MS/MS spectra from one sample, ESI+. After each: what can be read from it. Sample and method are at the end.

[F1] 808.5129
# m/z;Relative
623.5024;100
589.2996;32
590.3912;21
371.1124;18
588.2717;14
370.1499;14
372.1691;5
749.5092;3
Level 3: PS 38:6 | C44H74NO10P | [M+H]+. RT 866 s.
Peaks: 371.1124 C20H19O7+

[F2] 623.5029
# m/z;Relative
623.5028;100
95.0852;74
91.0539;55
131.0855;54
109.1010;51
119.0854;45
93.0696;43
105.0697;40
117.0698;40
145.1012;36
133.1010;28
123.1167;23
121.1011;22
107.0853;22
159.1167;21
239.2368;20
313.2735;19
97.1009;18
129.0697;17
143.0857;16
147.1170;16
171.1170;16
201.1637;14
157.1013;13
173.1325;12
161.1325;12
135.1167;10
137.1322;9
Likely formula C41H68O5 ([M+H-H2O]+, ion C41H67O4+). Likely class: Glycerolipids. RT 871 s.
Peaks: 91.0539 C7H7+ | 93.0696 C7H9+ | 95.0852 C7H11+ | 97.1009 C7H13+ | 105.0697 C8H9+ | 107.0853 C8H11+ | 109.1010 C8H13+ | 117.0698 C9H9+ | 119.0854 C9H11+ | 121.1011 C9H13+ | 123.1167 C9H15+ | 129.0697 C10H9+ | 131.0855 C10H11+ | 133.1010 C10H13+ | 135.1167 C10H15+ | 137.1322 C10H17+ | 143.0857 C11H11+ | 145.1012 C11H13+ | 147.1170 C11H15+ | 157.1013 C12H13+ | 159.1167 C12H15+ | 161.1325 C12H17+ | 171.1170 C13H15+ | 173.1325 C13H17+ | 201.1637 C15H21+ | 239.2368 C16H31O+ | 313.2735 C19H37O3+ | 623.5028 precursor

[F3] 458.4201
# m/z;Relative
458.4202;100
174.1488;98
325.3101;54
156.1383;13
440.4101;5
Likely formula C27H55NO4 ([M+H]+, ion C27H56NO4+). Likely class: Fatty Acyls. RT 877 s.
Peaks: 156.1383 C9H18NO+ | 174.1488 C9H20NO2+ | 325.3101 C21H41O2+ loss of C6H15NO2 | 440.4101 C27H54NO3+ loss of H2O | 458.4202 precursor
Chance of each structure for C27H55NO4 [M+H]+: CCCCCCCCCCCCCCCCCC(=O)OC(C)CN(CC(C)O)CC(C)O (in silico): 10% | none of these: 90%

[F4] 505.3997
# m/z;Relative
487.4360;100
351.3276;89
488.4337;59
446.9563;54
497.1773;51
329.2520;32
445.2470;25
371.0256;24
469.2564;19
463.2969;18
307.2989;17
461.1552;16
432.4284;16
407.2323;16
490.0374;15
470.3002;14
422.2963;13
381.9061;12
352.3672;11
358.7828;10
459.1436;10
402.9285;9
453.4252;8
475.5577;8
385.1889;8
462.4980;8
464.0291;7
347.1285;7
Unknown. RT 882 s.

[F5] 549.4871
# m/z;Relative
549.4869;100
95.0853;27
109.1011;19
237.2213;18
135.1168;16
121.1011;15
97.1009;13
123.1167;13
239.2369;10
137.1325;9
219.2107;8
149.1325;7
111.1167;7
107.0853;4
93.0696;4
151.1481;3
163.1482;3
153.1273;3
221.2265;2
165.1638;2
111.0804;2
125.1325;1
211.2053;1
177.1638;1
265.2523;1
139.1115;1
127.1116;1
Likely formula C35H66O5 ([M+H-H2O]+, ion C35H65O4+). Likely class: Glycerolipids. RT 882 s.
Peaks: 93.0696 C7H9+ | 95.0853 C7H11+ | 97.1009 C7H13+ | 107.0853 C8H11+ | 109.1011 C8H13+ | 111.0804 C7H11O+ | 111.1167 C8H15+ | 121.1011 C9H13+ | 123.1167 C9H15+ | 125.1325 C9H17+ | 135.1168 C10H15+ | 137.1325 C10H17+ | 139.1115 C9H15O+ | 149.1325 C11H17+ | 151.1481 C11H19+ | 153.1273 C10H17O+ | 163.1482 C12H19+ | 165.1638 C12H21+ | 177.1638 C13H21+ | 211.2053 C14H27O+ | 219.2107 C16H27+ | 221.2265 C16H29+ | 237.2213 C16H29O+ | 239.2369 C16H31O+ | 265.2523 C18H33O+ | 549.4869 precursor

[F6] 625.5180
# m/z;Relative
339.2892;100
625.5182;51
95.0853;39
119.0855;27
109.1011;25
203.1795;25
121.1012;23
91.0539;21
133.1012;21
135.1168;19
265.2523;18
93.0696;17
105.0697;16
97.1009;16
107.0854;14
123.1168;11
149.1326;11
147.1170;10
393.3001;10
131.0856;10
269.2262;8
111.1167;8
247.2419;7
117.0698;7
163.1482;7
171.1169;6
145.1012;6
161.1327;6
Likely formula C41H70O5 ([M+H-H2O]+, ion C41H69O4+). Likely class: Glycerolipids. RT 898 s.
Peaks: 91.0539 C7H7+ | 93.0696 C7H9+ | 95.0853 C7H11+ | 97.1009 C7H13+ | 105.0697 C8H9+ | 107.0854 C8H11+ | 109.1011 C8H13+ | 111.1167 C8H15+ | 117.0698 C9H9+ | 119.0855 C9H11+ | 121.1012 C9H13+ | 123.1168 C9H15+ | 131.0856 C10H11+ | 133.1012 C10H13+ | 135.1168 C10H15+ | 145.1012 C11H13+ | 147.1170 C11H15+ | 149.1326 C11H17+ | 161.1327 C12H17+ | 163.1482 C12H19+ | 171.1169 C13H15+ | 203.1795 C15H23+ | 247.2419 C18H31+ | 265.2523 C18H33O+ | 269.2262 C20H29+ | 339.2892 C21H39O3+ | 393.3001 C24H41O4+ | 625.5182 precursor

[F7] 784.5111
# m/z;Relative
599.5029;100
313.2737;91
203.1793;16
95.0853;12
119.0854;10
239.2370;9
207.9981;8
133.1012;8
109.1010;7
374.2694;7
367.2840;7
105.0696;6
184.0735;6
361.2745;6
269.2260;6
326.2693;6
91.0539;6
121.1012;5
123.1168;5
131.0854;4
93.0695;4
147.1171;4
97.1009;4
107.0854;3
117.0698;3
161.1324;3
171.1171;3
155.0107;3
phosphatidylserine; PS 36:4; C42H74NO10P; [M+H]+. RT 914 s.
Peaks: 91.0539 C7H7+ | 95.0853 C7H11+ | 105.0696 C8H9+ | 109.1010 C8H13+ | 119.0854 C9H11+ | 121.1012 C9H13+ | 123.1168 C9H15+ | 131.0854 C10H11+ | 133.1012 C10H13+ | 203.1793 C15H23+ | 239.2370 C16H31O+ | 269.2260 C20H29+ | 313.2737 C19H37O3+ | 326.2693 C19H36NO3+ | 361.2745 C23H37O3+ | 367.2840 C22H39O4+ | 374.2694 C23H36NO3+ | 599.5029 C39H67O4+ loss of C3H8NO6P

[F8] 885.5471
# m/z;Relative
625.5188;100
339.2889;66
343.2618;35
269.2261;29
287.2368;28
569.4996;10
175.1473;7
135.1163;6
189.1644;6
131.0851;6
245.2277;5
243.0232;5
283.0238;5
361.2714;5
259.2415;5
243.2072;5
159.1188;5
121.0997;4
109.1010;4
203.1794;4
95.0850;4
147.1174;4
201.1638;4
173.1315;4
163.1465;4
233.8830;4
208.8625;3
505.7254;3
Likely formula C47H81O13P ([M+H]+, ion C47H82O13P+). Likely class: Glycerophospholipids. RT 917 s.
Peaks: 131.0851 C10H11+ | 135.1163 C10H15+ | 175.1473 C13H19+ | 189.1644 C14H21+ | 259.2415 C19H31+ | 269.2261 C20H29+ | 287.2368 C20H31O+ | 339.2889 C21H39O3+ | 343.2618 C23H35O2+ | 625.5188 C41H69O4+

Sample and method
Source: Homo sapiens
MS platform: LTQ Orbitrap Velos
Study design: Lipidomics of human cell lines to see how Zika virus infection changes host lipids, especially sphingolipids. Huh7 cells were mock or Zika infected for 24 and 48 h, HEK293T cells expressed ZIKV NS4B versus empty vector, and Huh7 cells were treated with sphingolipid synthesis inhibitors versus vehicle.
Time: 24 h post infection
Method: positive ion mode lipidomics, LC-MS/MS
Material: cultured cells (lipid extract)
Treatment: Zika virus infection
Strain: Huh7 cell line
Title: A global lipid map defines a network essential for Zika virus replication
